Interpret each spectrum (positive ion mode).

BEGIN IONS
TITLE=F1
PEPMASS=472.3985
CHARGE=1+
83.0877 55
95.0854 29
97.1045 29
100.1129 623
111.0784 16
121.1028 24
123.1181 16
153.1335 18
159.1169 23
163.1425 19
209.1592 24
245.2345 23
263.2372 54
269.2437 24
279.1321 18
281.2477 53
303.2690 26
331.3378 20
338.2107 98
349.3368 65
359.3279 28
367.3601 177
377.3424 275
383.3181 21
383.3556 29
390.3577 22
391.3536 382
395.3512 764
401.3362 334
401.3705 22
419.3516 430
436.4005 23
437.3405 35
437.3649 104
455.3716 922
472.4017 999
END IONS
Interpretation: The ion is C27H54NO5+. RT = 79 s.
Peak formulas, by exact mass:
- 281.2477 = C18H33O2+
- 367.3601 = C24H47O2+
- 377.3424 = C25H45O2+ (loss of C2H9NO3)
- 395.3512 = C25H47O3+ (loss of C2H7NO2)
- 419.3516 = C27H47O3+ (loss of 2 H2O + NH3)
- 437.3649 = C27H49O4+ (loss of H2O + NH3)
- 455.3716 = C27H51O5+ (loss of NH3)
- 472.4017 = C27H54NO5+ (precursor)

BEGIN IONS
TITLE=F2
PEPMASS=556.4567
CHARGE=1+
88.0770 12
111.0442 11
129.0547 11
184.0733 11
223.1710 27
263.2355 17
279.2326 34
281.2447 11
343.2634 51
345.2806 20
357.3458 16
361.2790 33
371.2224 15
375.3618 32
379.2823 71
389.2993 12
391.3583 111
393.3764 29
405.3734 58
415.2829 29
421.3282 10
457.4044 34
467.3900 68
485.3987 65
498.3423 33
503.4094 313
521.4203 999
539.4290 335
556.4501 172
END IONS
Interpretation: Ion formula probably C32H62NO6+. RT = 91 s.
Peak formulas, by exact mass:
- 391.3583 = C26H47O2+
- 405.3734 = C27H49O2+
- 467.3900 = C32H51O2+ (loss of H11NO4)
- 485.3987 = C32H53O3+ (loss of H9NO3)
- 503.4094 = C32H55O4+ (loss of 2 H2O + NH3)
- 521.4203 = C32H57O5+ (loss of H2O + NH3)
- 539.4290 = C32H59O6+ (loss of NH3)
Possible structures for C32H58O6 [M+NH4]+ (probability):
- 0.34 13,20-dioxodotriacontanedioic acid, O=C(O)CCCCCCCCCCCC(=O)CCCCCCC(=O)CCCCCCCCCCCC(=O)O
- 0.66 not listed

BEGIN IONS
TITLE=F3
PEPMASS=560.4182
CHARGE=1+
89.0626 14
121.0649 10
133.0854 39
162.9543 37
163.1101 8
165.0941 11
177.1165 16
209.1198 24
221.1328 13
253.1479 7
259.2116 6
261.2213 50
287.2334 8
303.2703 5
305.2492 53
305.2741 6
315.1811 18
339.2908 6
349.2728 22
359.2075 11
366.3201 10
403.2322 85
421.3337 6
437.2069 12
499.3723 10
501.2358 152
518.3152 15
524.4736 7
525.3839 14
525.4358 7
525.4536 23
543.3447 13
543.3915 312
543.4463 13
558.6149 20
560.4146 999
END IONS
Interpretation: C30H58NO8+; most likely C30H54O8 as [M+NH4]+. No structure assigned. RT = 102 s.
Peak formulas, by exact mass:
- 221.1328 = C17H17+
- 261.2213 = C18H29O+
- 305.2492 = C20H33O2+
- 315.1811 = C16H27O6+
- 403.2322 = C20H35O8+
- 525.3839 = C30H53O7+ (loss of H2O + NH3)
- 543.3915 = C30H55O8+ (loss of NH3)
- 560.4146 = C30H58NO8+ (precursor)
Possible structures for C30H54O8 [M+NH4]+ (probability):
- 0.11 CCCCCCCCCCc1ccc(OCCOCCOCCOCCOCCOCCOCCO)cc1 (in silico)
- 0.04 CCCCCCCC(C)(C)c1ccc(OCCOCCOCCOCCOCCOCCOCCO)cc1 (in silico)
- 0.85 not listed

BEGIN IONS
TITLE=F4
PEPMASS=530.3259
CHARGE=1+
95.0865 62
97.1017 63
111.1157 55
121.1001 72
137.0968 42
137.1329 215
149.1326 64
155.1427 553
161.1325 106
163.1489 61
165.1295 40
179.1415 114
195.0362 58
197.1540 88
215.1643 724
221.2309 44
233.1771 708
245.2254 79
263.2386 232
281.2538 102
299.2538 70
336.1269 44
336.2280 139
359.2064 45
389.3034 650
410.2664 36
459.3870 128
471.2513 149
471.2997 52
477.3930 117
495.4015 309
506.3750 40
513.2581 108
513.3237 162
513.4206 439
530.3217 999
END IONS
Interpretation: Level 3: LPE 22:4 | C27H48NO7P | [M+H]+. Double-bond position and branching are not determined. RT = 107 s.
Peak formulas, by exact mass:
- 95.0865 = C7H11+
- 97.1017 = C7H13+
- 137.0968 = C9H13O+
- 137.1329 = C10H17+
- 149.1326 = C11H17+
- 155.1427 = C10H19O+
- 161.1325 = C12H17+
- 163.1489 = C12H19+
- 197.1540 = C12H21O2+
- 215.1643 = C12H23O3+
- 233.1771 = C12H25O4+
- 245.2254 = C18H29+
- 263.2386 = C18H31O+
- 389.3034 = C25H41O3+
- 410.2664 = C19H41NO6P+
- 471.2513 = C24H40O7P+ (loss of C3H9N)
- 513.3237 = C27H48NO6P+•
- 530.3217 = C27H49NO7P+ (precursor)

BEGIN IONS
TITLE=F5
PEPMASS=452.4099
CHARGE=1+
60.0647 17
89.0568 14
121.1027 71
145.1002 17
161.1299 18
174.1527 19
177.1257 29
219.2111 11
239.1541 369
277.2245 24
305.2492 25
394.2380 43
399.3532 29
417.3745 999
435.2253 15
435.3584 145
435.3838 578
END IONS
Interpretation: Ion formula probably C28H54NO3+. RT = 247 s.
Peak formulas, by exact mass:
- 121.1027 = C9H13+
- 417.3745 = C28H49O2+ (loss of H2O + NH3)
- 435.3838 = C28H51O3+ (loss of NH3)

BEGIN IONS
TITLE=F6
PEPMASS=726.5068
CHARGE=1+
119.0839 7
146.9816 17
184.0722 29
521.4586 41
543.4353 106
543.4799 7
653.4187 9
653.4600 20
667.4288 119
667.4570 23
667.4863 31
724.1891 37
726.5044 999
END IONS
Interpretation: Lipid PC 30:1 (C38H74NO8P, [M+Na]+); chains and positions are not fixed. RT = 328 s.
Peak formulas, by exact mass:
- 146.9816 = C2H5NaO4P+
- 653.4187 = C34H63NaO8P+ (loss of C4H11N)
- 653.4600 = C37H66O7P+ (loss of CH8NNaO)
- 667.4288 = C35H65NaO8P+ (loss of C3H9N)
- 726.5044 = C38H74NNaO8P+ (precursor)

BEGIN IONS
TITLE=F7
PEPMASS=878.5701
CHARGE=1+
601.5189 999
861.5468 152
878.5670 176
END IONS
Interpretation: C45H85NO13P+; most likely C45H81O13P as [M+NH4]+. No structure assigned. Likely class: Glycerophospholipids. RT = 330 s.
Peak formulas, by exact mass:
- 601.5189 = C39H69O4+
- 861.5468 = C45H82O13P+ (loss of NH3)

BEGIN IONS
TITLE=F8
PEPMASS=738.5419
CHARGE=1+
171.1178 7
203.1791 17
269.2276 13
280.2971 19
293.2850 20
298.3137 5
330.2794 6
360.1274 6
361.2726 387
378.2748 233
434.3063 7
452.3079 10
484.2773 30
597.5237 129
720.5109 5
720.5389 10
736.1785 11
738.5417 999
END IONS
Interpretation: The ion is C42H77NO7P+. Likely class: Glycerophospholipids. RT = 420 s.
Peak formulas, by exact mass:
- 203.1791 = C15H23+
- 293.2850 = C20H37O+
- 361.2726 = C23H37O3+
- 597.5237 = C40H69O3+
- 738.5417 = C42H77NO7P+ (precursor)

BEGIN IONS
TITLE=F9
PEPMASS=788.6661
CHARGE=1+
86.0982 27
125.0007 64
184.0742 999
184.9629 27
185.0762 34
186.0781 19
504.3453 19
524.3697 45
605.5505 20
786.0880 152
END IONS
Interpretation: C44H91N3O6P+; most likely C44H87N2O6P as [M+NH4]+. No structure assigned. Likely class: Sphingolipids. RT = 438 s.
Peak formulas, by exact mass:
- 125.0007 = C2H6O4P+
- 184.0742 = C5H15NO4P+

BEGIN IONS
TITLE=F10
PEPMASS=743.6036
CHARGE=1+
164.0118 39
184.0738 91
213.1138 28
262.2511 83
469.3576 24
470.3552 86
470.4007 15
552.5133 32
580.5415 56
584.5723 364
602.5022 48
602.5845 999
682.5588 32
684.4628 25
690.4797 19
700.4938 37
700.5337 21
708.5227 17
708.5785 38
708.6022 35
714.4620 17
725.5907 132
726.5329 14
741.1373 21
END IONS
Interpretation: The ion is C42H84N2O6P+. Likely class: Organic phosphoric acids and derivatives. RT = 445 s.
Peak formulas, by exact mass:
- 184.0738 = C5H15NO4P+

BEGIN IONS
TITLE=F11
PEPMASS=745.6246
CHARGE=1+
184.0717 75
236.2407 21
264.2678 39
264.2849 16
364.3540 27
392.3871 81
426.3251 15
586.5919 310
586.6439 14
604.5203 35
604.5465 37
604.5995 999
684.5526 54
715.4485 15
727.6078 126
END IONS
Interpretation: The ion is C42H86N2O6P+. Likely class: Organic phosphoric acids and derivatives. RT = 471 s.
Peak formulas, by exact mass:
- 392.3871 = C26H50NO+
- 586.5919 = C40H76NO+

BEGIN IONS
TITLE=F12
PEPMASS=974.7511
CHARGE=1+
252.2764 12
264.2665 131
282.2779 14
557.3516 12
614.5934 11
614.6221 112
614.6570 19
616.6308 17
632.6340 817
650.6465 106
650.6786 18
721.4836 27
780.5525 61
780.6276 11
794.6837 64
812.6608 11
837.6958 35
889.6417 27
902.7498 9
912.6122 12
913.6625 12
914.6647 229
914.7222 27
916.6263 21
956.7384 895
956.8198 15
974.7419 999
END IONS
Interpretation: Ion C54H104NO13+; neutral C54H103NO13, RDBE 4; structure open. RT = 493 s.
Peak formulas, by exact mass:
- 614.6221 = C42H80NO+
- 632.6340 = C42H82NO2+
- 650.6465 = C42H84NO3+
- 780.5525 = C40H78NO13+
- 956.7384 = C54H102NO12+ (loss of H2O)
- 974.7419 = C54H104NO13+ (precursor)

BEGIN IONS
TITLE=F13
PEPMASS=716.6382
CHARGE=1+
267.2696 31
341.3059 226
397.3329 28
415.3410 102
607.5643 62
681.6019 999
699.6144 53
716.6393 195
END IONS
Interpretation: The ion is C42H86NO7+. Likely class: Glycerolipids. RT = 507 s.
Peak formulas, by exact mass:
- 341.3059 = C21H41O3+
- 415.3410 = C24H47O5+
- 607.5643 = C39H75O4+
- 681.6019 = C42H81O6+ (loss of H2O + NH3)
- 699.6144 = C42H83O7+ (loss of NH3)
- 716.6393 = C42H86NO7+ (precursor)

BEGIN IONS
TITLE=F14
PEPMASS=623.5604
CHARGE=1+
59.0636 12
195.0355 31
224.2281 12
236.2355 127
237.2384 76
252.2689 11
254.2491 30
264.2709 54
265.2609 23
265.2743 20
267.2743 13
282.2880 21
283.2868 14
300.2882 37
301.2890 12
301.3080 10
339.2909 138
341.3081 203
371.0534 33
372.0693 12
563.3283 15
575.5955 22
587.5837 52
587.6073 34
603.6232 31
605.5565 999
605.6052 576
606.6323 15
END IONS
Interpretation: C39H75O5+; most likely C39H74O5 as [M+H]+. No structure assigned. Likely class: Glycerolipids. RT = 519 s.
Peak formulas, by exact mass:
- 339.2909 = C21H39O3+
- 341.3081 = C21H41O3+
- 605.5565 = C39H73O4+ (loss of H2O)

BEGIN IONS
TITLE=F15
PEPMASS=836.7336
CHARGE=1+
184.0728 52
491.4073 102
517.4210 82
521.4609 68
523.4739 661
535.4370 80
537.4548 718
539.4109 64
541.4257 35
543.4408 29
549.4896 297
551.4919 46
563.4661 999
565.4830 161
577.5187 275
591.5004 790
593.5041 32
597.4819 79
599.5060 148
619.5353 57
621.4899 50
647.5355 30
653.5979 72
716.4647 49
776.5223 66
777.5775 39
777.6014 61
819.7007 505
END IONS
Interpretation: The ion is C51H98NO7+. Likely class: Glycerolipids. RT = 555 s.
Peak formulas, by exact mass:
- 521.4609 = C33H61O4+
- 523.4739 = C33H63O4+
- 535.4370 = C33H59O5+
- 537.4548 = C33H61O5+
- 549.4896 = C35H65O4+
- 563.4661 = C35H63O5+
- 565.4830 = C35H65O5+
- 577.5187 = C37H69O4+
- 591.5004 = C37H67O5+
- 619.5353 = C39H71O5+

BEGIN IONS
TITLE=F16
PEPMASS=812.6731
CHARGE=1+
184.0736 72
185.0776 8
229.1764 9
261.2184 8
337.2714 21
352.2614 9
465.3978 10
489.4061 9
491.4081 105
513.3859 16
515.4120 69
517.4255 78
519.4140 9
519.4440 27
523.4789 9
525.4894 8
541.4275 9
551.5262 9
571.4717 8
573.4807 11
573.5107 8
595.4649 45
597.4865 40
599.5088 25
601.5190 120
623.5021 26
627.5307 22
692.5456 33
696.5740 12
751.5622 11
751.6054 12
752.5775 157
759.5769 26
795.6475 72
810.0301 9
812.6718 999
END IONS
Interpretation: Precursor ion composition C51H90NO6+; no structure assigned. RT = 560 s.
Peak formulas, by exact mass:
- 184.0736 = C9H12O4+•
- 491.4081 = C31H55O4+
- 515.4120 = C33H55O4+
- 517.4255 = C33H57O4+
- 519.4440 = C33H59O4+
- 525.4894 = C33H65O4+
- 541.4275 = C35H57O4+
- 571.4717 = C37H63O4+
- 573.5107 = C34H69O6+
- 595.4649 = C38H61NO4+•
- 597.4865 = C39H65O4+
- 599.5088 = C39H67O4+
- 601.5190 = C39H69O4+
- 623.5021 = C41H67O4+
- 696.5740 = C48H74NO2+
- 795.6475 = C51H87O6+ (loss of NH3)
- 812.6718 = C51H90NO6+ (precursor)

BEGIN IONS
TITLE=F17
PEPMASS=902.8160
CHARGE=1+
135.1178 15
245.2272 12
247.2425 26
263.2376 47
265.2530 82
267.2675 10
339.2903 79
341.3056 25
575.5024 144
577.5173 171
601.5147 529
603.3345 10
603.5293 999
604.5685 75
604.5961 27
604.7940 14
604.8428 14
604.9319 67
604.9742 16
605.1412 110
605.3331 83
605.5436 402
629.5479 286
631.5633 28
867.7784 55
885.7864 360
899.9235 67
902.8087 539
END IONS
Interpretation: Precursor ion composition C57H108NO6+; no structure assigned. RT = 641 s.
Peak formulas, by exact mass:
- 263.2376 = C18H31O+
- 265.2530 = C18H33O+
- 339.2903 = C21H39O3+
- 575.5024 = C37H67O4+
- 577.5173 = C37H69O4+
- 604.5685 = C39H74NO3+
- 605.5436 = C38H71NO4+•
- 629.5479 = C41H73O4+
- 867.7784 = C57H103O5+ (loss of H2O + NH3)

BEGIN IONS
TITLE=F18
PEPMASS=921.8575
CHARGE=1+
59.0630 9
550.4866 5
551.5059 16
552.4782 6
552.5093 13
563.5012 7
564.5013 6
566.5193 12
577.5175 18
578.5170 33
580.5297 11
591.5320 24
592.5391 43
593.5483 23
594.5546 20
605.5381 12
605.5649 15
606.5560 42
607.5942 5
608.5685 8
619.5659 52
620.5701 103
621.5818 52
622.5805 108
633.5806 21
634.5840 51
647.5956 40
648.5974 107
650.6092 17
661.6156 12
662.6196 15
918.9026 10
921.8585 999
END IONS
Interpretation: The ion is C57H113N2O6+. Another ion of the same compound would help confirm this. RT = 669 s.
Peak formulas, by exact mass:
- 550.4866 = C34H64NO4+
- 551.5059 = C35H67O4+
- 564.5013 = C35H66NO4+
- 566.5193 = C35H68NO4+
- 578.5170 = C36H68NO4+
- 580.5297 = C36H70NO4+
- 591.5320 = C33H71N2O6+
- 593.5483 = C38H73O4+
- 605.5381 = C38H71NO4+•
- 605.5649 = C38H73N2O3+
- 621.5818 = C40H77O4+
- 622.5805 = C39H76NO4+
- 648.5974 = C41H78NO4+
- 650.6092 = C41H80NO4+
- 921.8585 = C57H113N2O6+ (precursor)

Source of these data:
Organism or sample type: Homo sapiens
This injection: clinical group: bipolar disorder (type I); method: positive mode QTOF; material: fasted plasma
Study: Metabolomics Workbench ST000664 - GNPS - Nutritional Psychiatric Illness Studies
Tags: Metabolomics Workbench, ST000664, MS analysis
